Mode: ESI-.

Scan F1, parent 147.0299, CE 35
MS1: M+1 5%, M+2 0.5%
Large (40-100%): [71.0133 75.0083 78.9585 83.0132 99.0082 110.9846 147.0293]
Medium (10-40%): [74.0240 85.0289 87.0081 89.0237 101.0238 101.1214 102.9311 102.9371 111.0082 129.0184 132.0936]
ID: The ion is C5H7O5-. (p = 0.99). Retention 63 s.
Assigned peaks: 71.0133 C3H3O2- (loss of C2H4O3); 75.0083 C2H3O3- (loss of C3H4O2); 83.0132 C4H3O2- (loss of CH2O2 + H2O); 85.0289 C4H5O2- (loss of CH2O3); 87.0081 C3H3O3- (loss of C2H4O2); 89.0237 C3H5O3- (loss of C2H2O2); 99.0082 C4H3O3- (loss of CH4O2); 101.0238 C4H5O3- (loss of CH2O2); 111.0082 C5H3O3- (loss of 2 H2O); 129.0184 C5H5O4- (loss of H2O); 147.0293 C5H7O5- precursor

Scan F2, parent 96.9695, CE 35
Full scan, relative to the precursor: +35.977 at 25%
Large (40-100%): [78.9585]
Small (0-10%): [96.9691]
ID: The ion is H2O4P-. May be an in-source fragment. (p = 0.91). Retention 64 s.
Assigned peaks: 78.9585 O3P- (loss of H2O); 96.9691 H2O4P- precursor

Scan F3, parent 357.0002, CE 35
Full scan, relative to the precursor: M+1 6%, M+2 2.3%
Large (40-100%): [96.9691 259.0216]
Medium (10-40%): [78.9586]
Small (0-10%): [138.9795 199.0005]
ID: The ion is C6H15O13P2-. (p = 0.99). Retention 64 s.
Assigned peaks: 78.9586 O3P-; 96.9691 H2O4P-; 138.9795 C2H4O5P-; 199.0005 C4H8O7P- (loss of C2H7O6P); 259.0216 C6H12O9P- (loss of H3PO4)

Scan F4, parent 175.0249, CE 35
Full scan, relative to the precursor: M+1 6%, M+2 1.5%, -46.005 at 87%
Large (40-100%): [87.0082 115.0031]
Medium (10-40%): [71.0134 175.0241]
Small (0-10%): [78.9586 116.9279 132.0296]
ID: The ion is C6H7O6-. Likely class: Dihydrofurans. (p = 1.00). Retention 65 s.
Assigned peaks: 71.0134 C3H3O2- (loss of C3H4O4); 87.0082 C3H3O3- (loss of C3H4O3); 115.0031 C4H3O4- (loss of C2H4O2); 175.0241 C6H7O6- precursor

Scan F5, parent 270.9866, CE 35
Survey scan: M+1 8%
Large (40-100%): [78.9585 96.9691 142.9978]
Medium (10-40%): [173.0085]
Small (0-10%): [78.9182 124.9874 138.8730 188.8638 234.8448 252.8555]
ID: C6H8O10P-; most likely C6H9O10P as [M-H]-. No structure assigned. (p = 0.98). Retention 65 s.
Ranked candidates for C6H9O10P [M-H]-: O=C1OC(C(O)(CO)OP(=O)(O)O)C(O)=C1O, p=0.10; O=C1OC(C(O)CO)C(O)=C1OOP(=O)(O)O, p=0.05; O=C1OC(CO)(C(O)OP(=O)(O)O)C(O)=C1O (in silico), p=0.05; O=C1OC(OP(=O)(O)O)(C(O)CO)C(O)=C1O (in silico), p=0.03; not listed, p=0.77
Assigned peaks: 78.9585 O3P- (loss of C6H8O7); 96.9691 H2O4P- (loss of C6H6O6); 142.9978 C5H3O5- (loss of CH5O5P); 173.0085 C6H5O6- (loss of H3PO4)

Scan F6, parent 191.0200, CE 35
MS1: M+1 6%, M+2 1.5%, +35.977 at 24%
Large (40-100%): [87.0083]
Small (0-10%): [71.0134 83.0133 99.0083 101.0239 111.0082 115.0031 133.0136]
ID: The ion is C6H7O7-. (p = 1.00). Retention 67 s.
Assigned peaks: 71.0134 C3H3O2- (loss of C3H4O5); 83.0133 C4H3O2- (loss of C2H4O5); 87.0083 C3H3O3- (loss of C3H4O4); 99.0083 C4H3O3- (loss of C2H4O4); 111.0082 C5H3O3- (loss of CH4O4); 115.0031 C4H3O4- (loss of C2H4O3); 133.0136 C4H5O5- (loss of C2H2O2)

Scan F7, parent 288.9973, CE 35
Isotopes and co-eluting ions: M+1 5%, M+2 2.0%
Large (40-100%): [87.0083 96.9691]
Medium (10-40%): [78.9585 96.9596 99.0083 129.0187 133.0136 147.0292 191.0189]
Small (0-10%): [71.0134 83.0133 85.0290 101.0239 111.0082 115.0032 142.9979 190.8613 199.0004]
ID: C6H10O11P-; most likely C6H11O11P as [M-H]-. No structure assigned. (p = 0.99). Retention 67 s.
Ranked candidates for C6H11O11P [M-H]-: O=C(O)C(O)(C(=O)O)C(O)C(O)COP(=O)(O)O (in silico), p=0.08; 2,3,4-trihydroxy-5-phosphonooxyhexanedioic acid, O=C(O)C(O)C(O)C(O)C(OP(=O)(O)O)C(=O)O, p=0.07; 2,3,5-trihydroxy-4-phosphonooxyadipic acid, O=C(O)C(O)C(O)C(OP(=O)(O)O)C(O)C(=O)O, p=0.05; O=C(O)C(=O)C(O)C(O)C(O)C(O)OP(=O)(O)O (in silico), p=0.03; not listed, p=0.77
Assigned peaks: 71.0134 C3H3O2-; 78.9585 O3P-; 83.0133 C4H3O2-; 85.0290 C4H5O2-; 87.0083 C3H3O3-; 96.9691 H2O4P- (loss of C6H8O7); 99.0083 C4H3O3- (loss of C2H7O8P); 101.0239 C4H5O3- (loss of C2H5O8P); 111.0082 C5H3O3- (loss of CH7O8P); 115.0032 C4H3O4- (loss of C2H7O7P); 129.0187 C5H5O4- (loss of CH5O7P); 133.0136 C4H5O5- (loss of C2H5O6P); 142.9979 C5H3O5- (loss of CH7O6P); 147.0292 C5H7O5- (loss of CH3O6P); 191.0189 C6H7O7- (loss of H3PO4)

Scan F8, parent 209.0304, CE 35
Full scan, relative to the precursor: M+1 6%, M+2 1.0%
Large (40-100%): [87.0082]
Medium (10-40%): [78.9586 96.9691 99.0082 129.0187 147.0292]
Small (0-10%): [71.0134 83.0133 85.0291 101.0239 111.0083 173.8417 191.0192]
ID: The ion is C6H9O8-. (p = 1.00). Retention 69 s.
Assigned peaks: 71.0134 C3H3O2- (loss of C3H6O6); 83.0133 C4H3O2- (loss of C2H6O6); 87.0082 C3H3O3- (loss of C3H6O5); 99.0082 C4H3O3- (loss of C2H6O5); 101.0239 C4H5O3- (loss of C2H4O5); 111.0083 C5H3O3- (loss of CH6O5); 129.0187 C5H5O4- (loss of CH4O4); 147.0292 C5H7O5- (loss of CH2O3)

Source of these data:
Source: Homo sapiens
MS platform: Thermo Fusion Tribrid Orbitrap
Study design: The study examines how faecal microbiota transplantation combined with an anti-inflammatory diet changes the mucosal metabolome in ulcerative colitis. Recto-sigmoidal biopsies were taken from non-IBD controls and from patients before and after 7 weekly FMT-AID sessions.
Material: colon biopsy
Clinical group: ulcerative colitis
Treatment: after FMT-AID
This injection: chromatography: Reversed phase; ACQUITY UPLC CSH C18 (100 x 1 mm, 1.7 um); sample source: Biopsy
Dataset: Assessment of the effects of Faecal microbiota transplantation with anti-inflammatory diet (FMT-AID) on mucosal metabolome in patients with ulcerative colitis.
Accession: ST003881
